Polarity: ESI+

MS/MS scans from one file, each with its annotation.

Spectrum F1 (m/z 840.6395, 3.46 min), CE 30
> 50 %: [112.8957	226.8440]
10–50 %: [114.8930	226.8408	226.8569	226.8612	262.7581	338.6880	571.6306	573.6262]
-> No annotation.

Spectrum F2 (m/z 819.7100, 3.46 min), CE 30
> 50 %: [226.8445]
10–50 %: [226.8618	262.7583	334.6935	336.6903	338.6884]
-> Not annotated.

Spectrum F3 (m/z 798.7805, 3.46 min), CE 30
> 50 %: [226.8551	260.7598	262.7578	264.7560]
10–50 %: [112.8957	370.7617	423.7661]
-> Unknown.

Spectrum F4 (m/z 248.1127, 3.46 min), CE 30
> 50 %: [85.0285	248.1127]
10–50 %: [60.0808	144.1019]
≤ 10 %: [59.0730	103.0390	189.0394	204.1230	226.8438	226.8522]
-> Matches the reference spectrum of Malonylcarnitine. Formula C10H17NO6, ion [M+H]+, structure C[N+](C)(C)CC(CC(=O)[O-])OC(=O)CC(=O)O. Lipid shorthand: CAR 3:1;O2. Compound class: Lipids and lipid-like molecules > Fatty Acyls.
Peaks:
- 60.0808: C3H10N+ protonated trimethylamine
- 85.0285: C4H5O2+ acylcarnitine marker
- 144.1019: C7H14NO2+ (piece *C(CC(=O)[O-])C[N+](C)(C)C)
- 204.1230: C9H18NO4+
- 248.1127: C10H18NO6+ precursor

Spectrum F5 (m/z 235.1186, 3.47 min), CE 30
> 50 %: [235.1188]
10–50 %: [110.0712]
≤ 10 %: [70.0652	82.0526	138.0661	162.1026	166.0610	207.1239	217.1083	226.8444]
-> The ion is C11H15N4O2+. Class: Carboxylic acids and derivatives.
Peaks:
- 70.0652: C4H8N+
- 110.0712: C5H8N3+
- 138.0661: C6H8N3O+
- 162.1026: C9H12N3+
- 166.0610: C7H8N3O2+
- 207.1239: C10H15N4O+
- 217.1083: C11H13N4O+
- 235.1188: C11H15N4O2+ precursor

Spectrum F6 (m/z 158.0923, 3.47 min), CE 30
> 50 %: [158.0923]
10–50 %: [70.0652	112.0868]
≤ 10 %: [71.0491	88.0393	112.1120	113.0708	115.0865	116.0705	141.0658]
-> The ion is C6H12N3O2+. Class: Carboxylic acids and derivatives. May be an in-source fragment.
Peaks:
- 70.0652: C4H8N+
- 88.0393: C3H6NO2+
- 112.0868: C5H10N3+
- 141.0658: C6H9N2O2+
- 158.0923: C6H12N3O2+ precursor

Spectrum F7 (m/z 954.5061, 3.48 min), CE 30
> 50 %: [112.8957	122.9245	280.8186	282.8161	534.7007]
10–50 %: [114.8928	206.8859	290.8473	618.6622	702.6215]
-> Unknown.

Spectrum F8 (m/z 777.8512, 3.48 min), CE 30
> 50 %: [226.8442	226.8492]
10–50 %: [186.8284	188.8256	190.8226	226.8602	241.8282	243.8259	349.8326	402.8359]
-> Unassigned.

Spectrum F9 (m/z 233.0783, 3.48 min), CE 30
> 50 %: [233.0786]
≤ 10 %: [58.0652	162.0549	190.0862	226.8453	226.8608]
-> No confident match or formula.

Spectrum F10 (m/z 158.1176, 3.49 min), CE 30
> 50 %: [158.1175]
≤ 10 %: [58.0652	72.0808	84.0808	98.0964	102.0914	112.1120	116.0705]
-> C8H16NO2+; most likely C8H15NO2 as [M+H]+. No structure assigned.
Peaks:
- 58.0652: C3H8N+
- 72.0808: C4H10N+
- 84.0808: C5H10N+
- 98.0964: C6H12N+
- 102.0914: C5H12NO+
- 112.1120: C7H14N+
- 116.0705: C5H10NO2+
- 158.1175: C8H16NO2+ precursor

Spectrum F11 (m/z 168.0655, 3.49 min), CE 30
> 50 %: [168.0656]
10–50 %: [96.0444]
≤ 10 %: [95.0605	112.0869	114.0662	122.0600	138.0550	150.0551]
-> The ion is C8H10NO3+.
Peaks:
- 96.0444: C5H6NO+
- 122.0600: C7H8NO+
- 138.0550: C7H8NO2+
- 150.0551: C8H8NO2+
- 168.0656: C8H10NO3+ precursor
Chance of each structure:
- 3-(3-hydroxypyridin-1-ium-1-yl)propanoate, O=C(O)CC[n+]1cccc(O)c1 as [M]+, p=0.09
- 3-(2-formylpyrrol-1-yl)propanoic acid, O=Cc1cccn1CCC(=O)O as [M+H]+, p=0.03
- something else, p=0.88

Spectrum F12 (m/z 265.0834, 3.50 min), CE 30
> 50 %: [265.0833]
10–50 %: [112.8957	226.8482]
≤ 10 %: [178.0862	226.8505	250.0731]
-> No annotation.

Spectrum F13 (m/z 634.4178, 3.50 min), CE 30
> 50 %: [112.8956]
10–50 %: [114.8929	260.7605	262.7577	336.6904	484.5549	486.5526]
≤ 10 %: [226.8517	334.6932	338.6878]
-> Unassigned.

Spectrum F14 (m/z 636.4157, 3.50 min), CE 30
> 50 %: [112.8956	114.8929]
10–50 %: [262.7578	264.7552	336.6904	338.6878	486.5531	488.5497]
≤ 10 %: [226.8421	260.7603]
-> Not annotated.

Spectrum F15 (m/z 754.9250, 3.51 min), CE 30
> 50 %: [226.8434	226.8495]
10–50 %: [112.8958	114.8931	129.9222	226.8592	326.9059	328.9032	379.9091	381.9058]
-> Not annotated.

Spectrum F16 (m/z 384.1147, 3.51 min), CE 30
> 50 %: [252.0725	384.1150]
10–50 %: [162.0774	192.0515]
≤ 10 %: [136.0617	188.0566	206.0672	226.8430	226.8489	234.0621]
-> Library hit: S-N6-succinyladenosine; C14H17N5O8; [M+H]+; O=C(O)CC(Nc1ncnc2c1ncn2C1OC(CO)C(O)C1O)C(=O)O. (Purine nucleosides).
Peaks:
- 136.0617: C5H6N5+ protonated adenine
- 162.0774: C7H8N5+
- 188.0566: C8H6N5O+
- 192.0515: C7H6N5O2+
- 206.0672: C8H8N5O2+
- 234.0621: C9H8N5O3+
- 252.0725: C9H10N5O4+ (piece *n1cnc2c(NC(CC(=O)O)C(=O)O)ncnc21)
- 384.1150: C14H18N5O8+ precursor

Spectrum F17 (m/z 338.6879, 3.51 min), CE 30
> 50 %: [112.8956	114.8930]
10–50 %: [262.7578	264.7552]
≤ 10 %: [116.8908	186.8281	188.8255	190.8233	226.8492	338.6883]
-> No annotation.

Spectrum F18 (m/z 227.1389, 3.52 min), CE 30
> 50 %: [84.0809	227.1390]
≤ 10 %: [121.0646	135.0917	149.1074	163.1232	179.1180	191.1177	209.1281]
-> C11H19N2O3+; most likely C11H18N2O3 as [M+H]+. No structure assigned.
Peaks:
- 84.0809: C5H10N+
- 149.1074: C9H13N2+
- 227.1390: C11H19N2O3+ precursor
Chance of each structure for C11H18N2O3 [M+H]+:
- 1-(piperidine-2-carbonyl)pyrrolidine-2-carboxylic acid, O=C(O)C1CCCN1C(=O)C1CCCCN1, p=0.32
- CN1CCCC1C(=O)N1CCCC1C(=O)O (in silico), p=0.03
- something else, p=0.65

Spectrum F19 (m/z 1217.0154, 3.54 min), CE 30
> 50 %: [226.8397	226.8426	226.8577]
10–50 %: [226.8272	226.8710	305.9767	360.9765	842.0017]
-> Not annotated.

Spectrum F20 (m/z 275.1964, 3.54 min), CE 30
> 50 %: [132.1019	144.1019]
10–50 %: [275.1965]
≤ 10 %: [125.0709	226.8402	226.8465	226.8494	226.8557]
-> C13H27N2O4+; most likely C13H26N2O4 as [M+H]+. No structure assigned.
Peaks:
- 132.1019: C6H14NO2+
- 144.1019: C7H14NO2+
- 275.1965: C13H27N2O4+ precursor
